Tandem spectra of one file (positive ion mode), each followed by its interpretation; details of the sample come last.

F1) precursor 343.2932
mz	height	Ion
107.0894	7
109.1017	10	C8H13+
110.0784	8
119.0490	6	C8H7O+
130.0658	8	C9H8N+
135.0849	6
183.1742	21	C12H23O+
191.0938	6
240.2302	100	C15H30NO+
241.2348	15
-> The ion is C19H39N2O3+. Class: Carboxylic acids and derivatives. Confidence 1.00. Retention time: 303 s.

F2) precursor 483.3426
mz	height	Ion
158.0777	12
213.1644	14	C16H21+
227.1400	9
293.2216	9	C17H29N2O2+
319.2415	21	C24H31+
337.2510	46	C24H33O+
338.2529	13
412.2848	100	C26H38NO3+ (loss of H9NO3)
413.2883	19
430.2964	14	C26H40NO4+ (loss of 2 H2O + NH3)
-> Formula C26H43NO6, ion [M+NH4]+. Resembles glycocholic acid (C1CC2C3C(O)CC4CC(O)CCC4(C)C3CC(O)C2(C)C1C(C)CCC(=O)NCC(=O)O) but not peak for peak; possibly an isomer. Class: Steroids and steroid derivatives. Retention time: 306 s.

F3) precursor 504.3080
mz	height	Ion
104.1081	56
120.9655	26
184.0721	100
240.0974	21	C8H19NO5P+
294.1546	20
339.2829	32
363.2900	62	C23H39O3+
445.2649	23
459.2470	54	C23H40O7P+ (loss of C2H7N)
475.2033	32
-> The ion is best explained as C25H47NO7P+. Retention time: 393 s.

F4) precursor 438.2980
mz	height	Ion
98.9846	3	H4O4P+
142.0245	2
155.0091	8	C3H8O5P+
266.2830	100	C18H36N+
267.2856	22
284.2926	18	C18H38NO+
285.2960	5
364.2607	5	C18H39NO4P+ (loss of C3H6O2)
365.2590	2
-> C21H44NO6P, [M+H]+: LPE O-16:1 or an isomer (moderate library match). Class: ether lysophosphatidylethanolamine. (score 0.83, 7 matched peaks). Retention time: 404 s.

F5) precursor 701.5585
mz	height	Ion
104.1075	8	C5H14NO+
163.1515	11
184.0320	7
184.0723	100
257.1369	7
276.2419	8
286.3202	8
339.2861	16	C21H39O3+
341.2979	8
365.1379	7
-> Level 3: SM 34:2;O2 | C39H77N2O6P | [M+H]+. Retention time: 406 s.

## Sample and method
Source: Homo sapiens
Mass spectrometer: maXis
Sample metadata: material: cystic fibrosis sputum; treatment: uncultured sputum; clinical group: cystic fibrosis
Title: WinCF pH Experiment Dec 2015
Accession: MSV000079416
